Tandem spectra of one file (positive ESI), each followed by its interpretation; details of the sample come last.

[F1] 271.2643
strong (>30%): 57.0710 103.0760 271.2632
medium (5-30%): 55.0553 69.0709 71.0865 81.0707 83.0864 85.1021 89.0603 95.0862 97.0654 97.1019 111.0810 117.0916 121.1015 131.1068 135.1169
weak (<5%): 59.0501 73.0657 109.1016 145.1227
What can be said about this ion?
Likely formula C17H34O2 ([M+H]+, ion C17H35O2+). Retention 1130 s.
Fragment ions: 55.0553 = C4H7+; 57.0710 = C4H9+; 59.0501 = C3H7O+; 69.0709 = C5H9+; 71.0865 = C5H11+; 73.0657 = C4H9O+; 81.0707 = C6H9+; 83.0864 = C6H11+; 85.1021 = C6H13+; 95.0862 = C7H11+; 97.0654 = C6H9O+; 97.1019 = C7H13+; 103.0760 = C5H11O2+; 109.1016 = C8H13+; 111.0810 = C7H11O+; 117.0916 = C6H13O2+; 121.1015 = C9H13+; 131.1068 = C7H15O2+; 135.1169 = C10H15+; 145.1227 = C8H17O2+; 271.2632 = C17H35O2+ (precursor)
Ranked candidates for C17H34O2 [M+H]+: Methyl hexadecanoate, CCCCCCCCCCCCCCCC(=O)OC 0.38; other 0.62

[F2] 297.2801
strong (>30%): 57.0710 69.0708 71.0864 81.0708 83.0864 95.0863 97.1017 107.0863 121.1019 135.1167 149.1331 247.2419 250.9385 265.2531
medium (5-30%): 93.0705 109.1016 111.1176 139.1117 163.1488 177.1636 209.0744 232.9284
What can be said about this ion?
Ion formula C19H37O2+; adduct and structure open. Retention 1127 s.
Fragment ions: 57.0710 = C4H9+; 69.0708 = C5H9+; 71.0864 = C5H11+; 81.0708 = C6H9+; 83.0864 = C6H11+; 93.0705 = C7H9+; 95.0863 = C7H11+; 97.1017 = C7H13+; 107.0863 = C8H11+; 109.1016 = C8H13+; 111.1176 = C8H15+; 121.1019 = C9H13+; 135.1167 = C10H15+; 139.1117 = C9H15O+; 149.1331 = C11H17+; 163.1488 = C12H19+

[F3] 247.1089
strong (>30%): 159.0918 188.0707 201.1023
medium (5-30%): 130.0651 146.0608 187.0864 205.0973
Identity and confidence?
Ion formula C13H15N2O3+; adduct and structure open. This ion alone may not settle the call. Retention 1147 s.
Fragment ions: 130.0651 = C9H8N+; 146.0608 = C9H8NO+; 159.0918 = C10H11N2+ loss of C3H4O3; 188.0707 = C11H10NO2+ loss of C2H5NO

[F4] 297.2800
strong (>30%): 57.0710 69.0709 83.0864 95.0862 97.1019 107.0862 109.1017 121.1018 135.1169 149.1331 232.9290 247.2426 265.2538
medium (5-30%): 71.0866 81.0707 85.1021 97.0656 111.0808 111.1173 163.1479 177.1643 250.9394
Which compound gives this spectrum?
Ion formula C19H37O2+; adduct and structure open. Retention 1141 s.
Fragment ions: 57.0710 = C4H9+; 69.0709 = C5H9+; 71.0866 = C5H11+; 81.0707 = C6H9+; 83.0864 = C6H11+; 85.1021 = C6H13+; 95.0862 = C7H11+; 97.0656 = C6H9O+; 97.1019 = C7H13+; 107.0862 = C8H11+; 109.1017 = C8H13+; 111.0808 = C7H11O+; 111.1173 = C8H15+; 121.1018 = C9H13+; 135.1169 = C10H15+; 149.1331 = C11H17+; 247.2426 = C18H31+ loss of CH6O2; 265.2538 = C18H33O+ loss of CH4O

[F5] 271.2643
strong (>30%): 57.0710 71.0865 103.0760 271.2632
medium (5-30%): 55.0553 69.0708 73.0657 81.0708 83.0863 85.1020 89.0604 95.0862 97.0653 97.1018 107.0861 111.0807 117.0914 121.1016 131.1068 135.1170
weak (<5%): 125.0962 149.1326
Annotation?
Likely formula C17H34O2 ([M+H]+, ion C17H35O2+). Retention 1141 s.
Fragment ions: 55.0553 = C4H7+; 57.0710 = C4H9+; 69.0708 = C5H9+; 71.0865 = C5H11+; 73.0657 = C4H9O+; 81.0708 = C6H9+; 83.0863 = C6H11+; 85.1020 = C6H13+; 95.0862 = C7H11+; 97.0653 = C6H9O+; 97.1018 = C7H13+; 103.0760 = C5H11O2+; 107.0861 = C8H11+; 111.0807 = C7H11O+; 117.0914 = C6H13O2+; 121.1016 = C9H13+; 125.0962 = C8H13O+; 131.1068 = C7H15O2+; 135.1170 = C10H15+; 149.1326 = C11H17+; 271.2632 = C17H35O2+ (precursor)
Ranked candidates for C17H34O2 [M+H]+: Methyl hexadecanoate, CCCCCCCCCCCCCCCC(=O)OC 0.38; other 0.62

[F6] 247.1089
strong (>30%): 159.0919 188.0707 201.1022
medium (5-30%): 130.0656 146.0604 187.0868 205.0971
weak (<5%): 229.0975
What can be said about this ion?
Ion formula C13H15N2O3+; adduct and structure open. This ion alone may not settle the call. Retention 1132 s.
Fragment ions: 130.0656 = C9H8N+; 146.0604 = C9H8NO+; 159.0919 = C10H11N2+ loss of C3H4O3; 187.0868 = C11H11N2O+ loss of C2H4O2; 188.0707 = C11H10NO2+ loss of C2H5NO

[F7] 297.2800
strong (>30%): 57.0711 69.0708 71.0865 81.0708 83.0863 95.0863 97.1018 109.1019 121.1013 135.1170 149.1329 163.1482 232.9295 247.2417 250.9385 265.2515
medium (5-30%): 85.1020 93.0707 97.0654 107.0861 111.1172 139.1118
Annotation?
Ion formula C19H37O2+; adduct and structure open. Retention 1138 s.
Fragment ions: 57.0711 = C4H9+; 69.0708 = C5H9+; 71.0865 = C5H11+; 81.0708 = C6H9+; 83.0863 = C6H11+; 85.1020 = C6H13+; 93.0707 = C7H9+; 95.0863 = C7H11+; 97.0654 = C6H9O+; 97.1018 = C7H13+; 107.0861 = C8H11+; 109.1019 = C8H13+; 111.1172 = C8H15+; 121.1013 = C9H13+; 135.1170 = C10H15+; 139.1118 = C9H15O+; 149.1329 = C11H17+; 163.1482 = C12H19+

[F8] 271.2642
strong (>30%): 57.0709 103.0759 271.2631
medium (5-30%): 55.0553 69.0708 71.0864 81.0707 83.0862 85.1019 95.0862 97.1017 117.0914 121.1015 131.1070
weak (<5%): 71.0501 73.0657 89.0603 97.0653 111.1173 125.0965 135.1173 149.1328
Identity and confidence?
Likely formula C17H34O2 ([M+H]+, ion C17H35O2+). Class: Fatty Acyls. Retention 1118 s.
Fragment ions: 55.0553 = C4H7+; 57.0709 = C4H9+; 69.0708 = C5H9+; 71.0501 = C4H7O+; 71.0864 = C5H11+; 73.0657 = C4H9O+; 81.0707 = C6H9+; 83.0862 = C6H11+; 85.1019 = C6H13+; 95.0862 = C7H11+; 97.0653 = C6H9O+; 97.1017 = C7H13+; 103.0759 = C5H11O2+; 111.1173 = C8H15+; 117.0914 = C6H13O2+; 121.1015 = C9H13+; 125.0965 = C8H13O+; 131.1070 = C7H15O2+; 135.1173 = C10H15+; 149.1328 = C11H17+; 271.2631 = C17H35O2+ (precursor)
Ranked candidates for C17H34O2 [M+H]+: Methyl hexadecanoate, CCCCCCCCCCCCCCCC(=O)OC 0.38; other 0.62

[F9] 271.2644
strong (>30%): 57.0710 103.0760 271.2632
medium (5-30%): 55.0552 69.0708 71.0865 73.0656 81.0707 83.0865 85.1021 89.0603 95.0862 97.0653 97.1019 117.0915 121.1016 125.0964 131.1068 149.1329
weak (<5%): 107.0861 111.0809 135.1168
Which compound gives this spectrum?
Likely formula C17H34O2 ([M+H]+, ion C17H35O2+). Retention 1124 s.
Fragment ions: 55.0552 = C4H7+; 57.0710 = C4H9+; 69.0708 = C5H9+; 71.0865 = C5H11+; 73.0656 = C4H9O+; 81.0707 = C6H9+; 83.0865 = C6H11+; 85.1021 = C6H13+; 95.0862 = C7H11+; 97.0653 = C6H9O+; 97.1019 = C7H13+; 103.0760 = C5H11O2+; 107.0861 = C8H11+; 111.0809 = C7H11O+; 117.0915 = C6H13O2+; 121.1016 = C9H13+; 125.0964 = C8H13O+; 131.1068 = C7H15O2+; 135.1168 = C10H15+; 149.1329 = C11H17+; 271.2632 = C17H35O2+ (precursor)
Ranked candidates for C17H34O2 [M+H]+: Methyl hexadecanoate, CCCCCCCCCCCCCCCC(=O)OC 0.38; other 0.62

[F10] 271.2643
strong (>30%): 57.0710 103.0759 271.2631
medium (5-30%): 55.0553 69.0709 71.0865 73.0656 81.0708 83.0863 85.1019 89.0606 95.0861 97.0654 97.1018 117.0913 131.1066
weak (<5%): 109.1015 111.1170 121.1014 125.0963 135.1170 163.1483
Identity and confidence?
Likely formula C17H34O2 ([M+H]+, ion C17H35O2+). Retention 1148 s.
Fragment ions: 55.0553 = C4H7+; 57.0710 = C4H9+; 69.0709 = C5H9+; 71.0865 = C5H11+; 73.0656 = C4H9O+; 81.0708 = C6H9+; 83.0863 = C6H11+; 85.1019 = C6H13+; 95.0861 = C7H11+; 97.0654 = C6H9O+; 97.1018 = C7H13+; 103.0759 = C5H11O2+; 109.1015 = C8H13+; 111.1170 = C8H15+; 117.0913 = C6H13O2+; 121.1014 = C9H13+; 125.0963 = C8H13O+; 131.1066 = C7H15O2+; 135.1170 = C10H15+; 271.2631 = C17H35O2+ (precursor)
Ranked candidates for C17H34O2 [M+H]+: Methyl hexadecanoate, CCCCCCCCCCCCCCCC(=O)OC 0.38; other 0.62

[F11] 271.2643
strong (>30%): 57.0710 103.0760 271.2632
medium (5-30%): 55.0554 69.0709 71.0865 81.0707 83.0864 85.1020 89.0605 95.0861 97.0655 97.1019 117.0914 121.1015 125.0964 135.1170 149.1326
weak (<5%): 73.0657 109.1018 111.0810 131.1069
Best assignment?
Likely formula C17H34O2 ([M+H]+, ion C17H35O2+). Retention 1133 s.
Fragment ions: 55.0554 = C4H7+; 57.0710 = C4H9+; 69.0709 = C5H9+; 71.0865 = C5H11+; 73.0657 = C4H9O+; 81.0707 = C6H9+; 83.0864 = C6H11+; 85.1020 = C6H13+; 95.0861 = C7H11+; 97.0655 = C6H9O+; 97.1019 = C7H13+; 103.0760 = C5H11O2+; 109.1018 = C8H13+; 111.0810 = C7H11O+; 117.0914 = C6H13O2+; 121.1015 = C9H13+; 125.0964 = C8H13O+; 131.1069 = C7H15O2+; 135.1170 = C10H15+; 149.1326 = C11H17+; 271.2632 = C17H35O2+ (precursor)
Ranked candidates for C17H34O2 [M+H]+: Methyl hexadecanoate, CCCCCCCCCCCCCCCC(=O)OC 0.38; other 0.62

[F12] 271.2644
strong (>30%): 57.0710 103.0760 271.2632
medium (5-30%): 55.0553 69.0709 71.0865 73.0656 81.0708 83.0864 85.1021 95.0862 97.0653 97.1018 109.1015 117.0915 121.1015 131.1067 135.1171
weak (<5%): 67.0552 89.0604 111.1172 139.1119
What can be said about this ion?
Likely formula C17H34O2 ([M+H]+, ion C17H35O2+). Class: Fatty Acyls. Retention 1136 s.
Fragment ions: 55.0553 = C4H7+; 57.0710 = C4H9+; 67.0552 = C5H7+; 69.0709 = C5H9+; 71.0865 = C5H11+; 73.0656 = C4H9O+; 81.0708 = C6H9+; 83.0864 = C6H11+; 85.1021 = C6H13+; 95.0862 = C7H11+; 97.0653 = C6H9O+; 97.1018 = C7H13+; 103.0760 = C5H11O2+; 109.1015 = C8H13+; 111.1172 = C8H15+; 117.0915 = C6H13O2+; 121.1015 = C9H13+; 131.1067 = C7H15O2+; 135.1171 = C10H15+; 139.1119 = C9H15O+; 271.2632 = C17H35O2+ (precursor)
Ranked candidates for C17H34O2 [M+H]+: Methyl hexadecanoate, CCCCCCCCCCCCCCCC(=O)OC 0.38; other 0.62

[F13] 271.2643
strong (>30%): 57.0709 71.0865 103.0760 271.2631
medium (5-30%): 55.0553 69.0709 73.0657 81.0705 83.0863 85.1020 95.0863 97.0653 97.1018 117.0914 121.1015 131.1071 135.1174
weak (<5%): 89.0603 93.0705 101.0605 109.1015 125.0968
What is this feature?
Likely formula C17H34O2 ([M+H]+, ion C17H35O2+). Retention 1132 s.
Fragment ions: 55.0553 = C4H7+; 57.0709 = C4H9+; 69.0709 = C5H9+; 71.0865 = C5H11+; 73.0657 = C4H9O+; 81.0705 = C6H9+; 83.0863 = C6H11+; 85.1020 = C6H13+; 93.0705 = C7H9+; 95.0863 = C7H11+; 97.0653 = C6H9O+; 97.1018 = C7H13+; 101.0605 = C5H9O2+; 103.0760 = C5H11O2+; 109.1015 = C8H13+; 117.0914 = C6H13O2+; 121.1015 = C9H13+; 125.0968 = C8H13O+; 131.1071 = C7H15O2+; 135.1174 = C10H15+; 271.2631 = C17H35O2+ (precursor)
Ranked candidates for C17H34O2 [M+H]+: Methyl hexadecanoate, CCCCCCCCCCCCCCCC(=O)OC 0.38; other 0.62

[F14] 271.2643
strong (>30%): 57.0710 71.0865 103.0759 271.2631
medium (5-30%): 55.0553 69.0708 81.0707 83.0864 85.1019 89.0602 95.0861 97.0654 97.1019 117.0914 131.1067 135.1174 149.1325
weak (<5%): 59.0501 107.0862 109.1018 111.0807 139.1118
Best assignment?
Likely formula C17H34O2 ([M+H]+, ion C17H35O2+). Class: Fatty Acyls. Retention 1126 s.
Fragment ions: 55.0553 = C4H7+; 57.0710 = C4H9+; 59.0501 = C3H7O+; 69.0708 = C5H9+; 71.0865 = C5H11+; 81.0707 = C6H9+; 83.0864 = C6H11+; 85.1019 = C6H13+; 95.0861 = C7H11+; 97.0654 = C6H9O+; 97.1019 = C7H13+; 103.0759 = C5H11O2+; 107.0862 = C8H11+; 109.1018 = C8H13+; 111.0807 = C7H11O+; 117.0914 = C6H13O2+; 131.1067 = C7H15O2+; 135.1174 = C10H15+; 139.1118 = C9H15O+; 149.1325 = C11H17+; 271.2631 = C17H35O2+ (precursor)
Ranked candidates for C17H34O2 [M+H]+: Methyl hexadecanoate, CCCCCCCCCCCCCCCC(=O)OC 0.38; other 0.62

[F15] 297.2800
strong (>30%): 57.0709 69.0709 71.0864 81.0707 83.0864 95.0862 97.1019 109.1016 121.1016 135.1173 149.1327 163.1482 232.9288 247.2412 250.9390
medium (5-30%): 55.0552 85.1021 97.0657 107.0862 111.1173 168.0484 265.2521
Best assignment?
Ion formula C19H37O2+; adduct and structure open. Retention 1118 s.
Fragment ions: 55.0552 = C4H7+; 57.0709 = C4H9+; 69.0709 = C5H9+; 71.0864 = C5H11+; 81.0707 = C6H9+; 83.0864 = C6H11+; 85.1021 = C6H13+; 95.0862 = C7H11+; 97.0657 = C6H9O+; 97.1019 = C7H13+; 107.0862 = C8H11+; 109.1016 = C8H13+; 111.1173 = C8H15+; 121.1016 = C9H13+; 135.1173 = C10H15+; 149.1327 = C11H17+; 163.1482 = C12H19+

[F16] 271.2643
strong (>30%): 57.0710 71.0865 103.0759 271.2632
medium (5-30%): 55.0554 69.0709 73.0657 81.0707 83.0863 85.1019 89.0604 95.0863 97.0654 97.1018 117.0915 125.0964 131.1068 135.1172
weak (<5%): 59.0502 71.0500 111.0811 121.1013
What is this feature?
Likely formula C17H34O2 ([M+H]+, ion C17H35O2+). Retention 1145 s.
Fragment ions: 55.0554 = C4H7+; 57.0710 = C4H9+; 59.0502 = C3H7O+; 69.0709 = C5H9+; 71.0500 = C4H7O+; 71.0865 = C5H11+; 73.0657 = C4H9O+; 81.0707 = C6H9+; 83.0863 = C6H11+; 85.1019 = C6H13+; 95.0863 = C7H11+; 97.0654 = C6H9O+; 97.1018 = C7H13+; 103.0759 = C5H11O2+; 111.0811 = C7H11O+; 117.0915 = C6H13O2+; 121.1013 = C9H13+; 125.0964 = C8H13O+; 131.1068 = C7H15O2+; 135.1172 = C10H15+; 271.2632 = C17H35O2+ (precursor)
Ranked candidates for C17H34O2 [M+H]+: Methyl hexadecanoate, CCCCCCCCCCCCCCCC(=O)OC 0.38; other 0.62

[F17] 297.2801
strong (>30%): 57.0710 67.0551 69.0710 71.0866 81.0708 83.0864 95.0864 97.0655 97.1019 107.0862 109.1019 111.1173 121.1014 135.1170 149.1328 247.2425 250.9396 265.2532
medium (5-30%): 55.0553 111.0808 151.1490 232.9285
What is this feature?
Ion formula C19H37O2+; adduct and structure open. Retention 1139 s.
Fragment ions: 55.0553 = C4H7+; 57.0710 = C4H9+; 67.0551 = C5H7+; 69.0710 = C5H9+; 71.0866 = C5H11+; 81.0708 = C6H9+; 83.0864 = C6H11+; 95.0864 = C7H11+; 97.0655 = C6H9O+; 97.1019 = C7H13+; 107.0862 = C8H11+; 109.1019 = C8H13+; 111.0808 = C7H11O+; 111.1173 = C8H15+; 121.1014 = C9H13+; 135.1170 = C10H15+; 149.1328 = C11H17+; 151.1490 = C11H19+; 247.2425 = C18H31+ loss of CH6O2; 265.2532 = C18H33O+ loss of CH4O

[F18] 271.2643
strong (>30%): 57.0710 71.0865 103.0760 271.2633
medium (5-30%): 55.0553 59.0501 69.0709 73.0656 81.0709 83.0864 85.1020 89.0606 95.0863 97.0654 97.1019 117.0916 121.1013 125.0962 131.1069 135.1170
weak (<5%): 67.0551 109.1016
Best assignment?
Likely formula C17H34O2 ([M+H]+, ion C17H35O2+). Retention 1139 s.
Fragment ions: 55.0553 = C4H7+; 57.0710 = C4H9+; 59.0501 = C3H7O+; 67.0551 = C5H7+; 69.0709 = C5H9+; 71.0865 = C5H11+; 73.0656 = C4H9O+; 81.0709 = C6H9+; 83.0864 = C6H11+; 85.1020 = C6H13+; 95.0863 = C7H11+; 97.0654 = C6H9O+; 97.1019 = C7H13+; 103.0760 = C5H11O2+; 109.1016 = C8H13+; 117.0916 = C6H13O2+; 121.1013 = C9H13+; 125.0962 = C8H13O+; 131.1069 = C7H15O2+; 135.1170 = C10H15+; 271.2633 = C17H35O2+ (precursor)
Ranked candidates for C17H34O2 [M+H]+: Methyl hexadecanoate, CCCCCCCCCCCCCCCC(=O)OC 0.38; other 0.62

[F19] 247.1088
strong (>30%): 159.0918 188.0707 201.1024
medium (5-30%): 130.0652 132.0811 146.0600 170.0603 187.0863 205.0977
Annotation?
Ion formula C13H15N2O3+; adduct and structure open. This ion alone may not settle the call. Retention 1145 s.
Fragment ions: 130.0652 = C9H8N+; 132.0811 = C9H10N+; 146.0600 = C9H8NO+; 159.0918 = C10H11N2+ loss of C3H4O3; 170.0603 = C11H8NO+ loss of C2H7NO2; 188.0707 = C11H10NO2+ loss of C2H5NO; 205.0977 = C11H13N2O2+ loss of C2H2O

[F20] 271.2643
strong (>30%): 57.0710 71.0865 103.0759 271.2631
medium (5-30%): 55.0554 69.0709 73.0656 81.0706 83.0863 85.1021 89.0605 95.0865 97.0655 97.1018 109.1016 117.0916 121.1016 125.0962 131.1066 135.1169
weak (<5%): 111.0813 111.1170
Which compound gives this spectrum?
Likely formula C17H34O2 ([M+H]+, ion C17H35O2+). Class: Fatty Acyls. Retention 1123 s.
Fragment ions: 55.0554 = C4H7+; 57.0710 = C4H9+; 69.0709 = C5H9+; 71.0865 = C5H11+; 73.0656 = C4H9O+; 81.0706 = C6H9+; 83.0863 = C6H11+; 85.1021 = C6H13+; 95.0865 = C7H11+; 97.0655 = C6H9O+; 97.1018 = C7H13+; 103.0759 = C5H11O2+; 109.1016 = C8H13+; 111.0813 = C7H11O+; 111.1170 = C8H15+; 117.0916 = C6H13O2+; 121.1016 = C9H13+; 125.0962 = C8H13O+; 131.1066 = C7H15O2+; 135.1169 = C10H15+; 271.2631 = C17H35O2+ (precursor)
Ranked candidates for C17H34O2 [M+H]+: Methyl hexadecanoate, CCCCCCCCCCCCCCCC(=O)OC 0.38; other 0.62

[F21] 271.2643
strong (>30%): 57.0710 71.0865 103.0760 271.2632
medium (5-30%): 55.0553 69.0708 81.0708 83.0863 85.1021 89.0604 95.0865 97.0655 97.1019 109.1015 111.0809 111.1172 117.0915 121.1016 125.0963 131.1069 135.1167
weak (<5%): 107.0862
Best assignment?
Likely formula C17H34O2 ([M+H]+, ion C17H35O2+). Retention 1138 s.
Fragment ions: 55.0553 = C4H7+; 57.0710 = C4H9+; 69.0708 = C5H9+; 71.0865 = C5H11+; 81.0708 = C6H9+; 83.0863 = C6H11+; 85.1021 = C6H13+; 95.0865 = C7H11+; 97.0655 = C6H9O+; 97.1019 = C7H13+; 103.0760 = C5H11O2+; 107.0862 = C8H11+; 109.1015 = C8H13+; 111.0809 = C7H11O+; 111.1172 = C8H15+; 117.0915 = C6H13O2+; 121.1016 = C9H13+; 125.0963 = C8H13O+; 131.1069 = C7H15O2+; 135.1167 = C10H15+; 271.2632 = C17H35O2+ (precursor)
Ranked candidates for C17H34O2 [M+H]+: Methyl hexadecanoate, CCCCCCCCCCCCCCCC(=O)OC 0.38; other 0.62

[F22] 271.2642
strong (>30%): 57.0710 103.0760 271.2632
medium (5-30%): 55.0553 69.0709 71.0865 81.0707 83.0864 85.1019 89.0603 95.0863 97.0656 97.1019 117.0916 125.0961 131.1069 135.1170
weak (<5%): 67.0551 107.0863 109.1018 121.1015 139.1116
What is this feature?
Likely formula C17H34O2 ([M+H]+, ion C17H35O2+). Retention 1150 s.
Fragment ions: 55.0553 = C4H7+; 57.0710 = C4H9+; 67.0551 = C5H7+; 69.0709 = C5H9+; 71.0865 = C5H11+; 81.0707 = C6H9+; 83.0864 = C6H11+; 85.1019 = C6H13+; 95.0863 = C7H11+; 97.0656 = C6H9O+; 97.1019 = C7H13+; 103.0760 = C5H11O2+; 107.0863 = C8H11+; 109.1018 = C8H13+; 117.0916 = C6H13O2+; 121.1015 = C9H13+; 125.0961 = C8H13O+; 131.1069 = C7H15O2+; 135.1170 = C10H15+; 139.1116 = C9H15O+; 271.2632 = C17H35O2+ (precursor)
Ranked candidates for C17H34O2 [M+H]+: Methyl hexadecanoate, CCCCCCCCCCCCCCCC(=O)OC 0.38; other 0.62

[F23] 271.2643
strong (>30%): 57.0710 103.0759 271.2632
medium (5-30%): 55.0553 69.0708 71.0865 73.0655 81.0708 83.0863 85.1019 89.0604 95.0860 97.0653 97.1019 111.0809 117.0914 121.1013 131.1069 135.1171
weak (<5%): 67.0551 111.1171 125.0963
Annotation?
Likely formula C17H34O2 ([M+H]+, ion C17H35O2+). Retention 1127 s.
Fragment ions: 55.0553 = C4H7+; 57.0710 = C4H9+; 67.0551 = C5H7+; 69.0708 = C5H9+; 71.0865 = C5H11+; 73.0655 = C4H9O+; 81.0708 = C6H9+; 83.0863 = C6H11+; 85.1019 = C6H13+; 95.0860 = C7H11+; 97.0653 = C6H9O+; 97.1019 = C7H13+; 103.0759 = C5H11O2+; 111.0809 = C7H11O+; 111.1171 = C8H15+; 117.0914 = C6H13O2+; 121.1013 = C9H13+; 125.0963 = C8H13O+; 131.1069 = C7H15O2+; 135.1171 = C10H15+; 271.2632 = C17H35O2+ (precursor)
Ranked candidates for C17H34O2 [M+H]+: Methyl hexadecanoate, CCCCCCCCCCCCCCCC(=O)OC 0.38; other 0.62

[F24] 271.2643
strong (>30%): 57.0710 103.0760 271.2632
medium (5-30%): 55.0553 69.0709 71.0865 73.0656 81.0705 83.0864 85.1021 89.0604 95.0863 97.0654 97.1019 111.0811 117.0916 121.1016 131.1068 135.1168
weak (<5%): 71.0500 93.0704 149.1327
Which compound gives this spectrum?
Likely formula C17H34O2 ([M+H]+, ion C17H35O2+). Retention 1129 s.
Fragment ions: 55.0553 = C4H7+; 57.0710 = C4H9+; 69.0709 = C5H9+; 71.0500 = C4H7O+; 71.0865 = C5H11+; 73.0656 = C4H9O+; 81.0705 = C6H9+; 83.0864 = C6H11+; 85.1021 = C6H13+; 93.0704 = C7H9+; 95.0863 = C7H11+; 97.0654 = C6H9O+; 97.1019 = C7H13+; 103.0760 = C5H11O2+; 111.0811 = C7H11O+; 117.0916 = C6H13O2+; 121.1016 = C9H13+; 131.1068 = C7H15O2+; 135.1168 = C10H15+; 149.1327 = C11H17+; 271.2632 = C17H35O2+ (precursor)
Ranked candidates for C17H34O2 [M+H]+: Methyl hexadecanoate, CCCCCCCCCCCCCCCC(=O)OC 0.38; other 0.62

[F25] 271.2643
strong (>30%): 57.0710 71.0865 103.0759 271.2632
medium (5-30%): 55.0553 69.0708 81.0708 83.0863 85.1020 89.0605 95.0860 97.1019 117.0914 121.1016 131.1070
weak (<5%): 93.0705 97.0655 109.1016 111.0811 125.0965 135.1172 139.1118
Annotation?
Likely formula C17H34O2 ([M+H]+, ion C17H35O2+). Retention 1142 s.
Fragment ions: 55.0553 = C4H7+; 57.0710 = C4H9+; 69.0708 = C5H9+; 71.0865 = C5H11+; 81.0708 = C6H9+; 83.0863 = C6H11+; 85.1020 = C6H13+; 93.0705 = C7H9+; 95.0860 = C7H11+; 97.0655 = C6H9O+; 97.1019 = C7H13+; 103.0759 = C5H11O2+; 109.1016 = C8H13+; 111.0811 = C7H11O+; 117.0914 = C6H13O2+; 121.1016 = C9H13+; 125.0965 = C8H13O+; 131.1070 = C7H15O2+; 135.1172 = C10H15+; 139.1118 = C9H15O+; 271.2632 = C17H35O2+ (precursor)
Ranked candidates for C17H34O2 [M+H]+: Methyl hexadecanoate, CCCCCCCCCCCCCCCC(=O)OC 0.38; other 0.62

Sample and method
Organism: Streptomyces coelicolor
Mass spectrometer: Diones UltiMate 3000
Preparation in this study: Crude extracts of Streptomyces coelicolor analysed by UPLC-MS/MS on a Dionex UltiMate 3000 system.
Title: Streptomyces data August 2019
MassIVE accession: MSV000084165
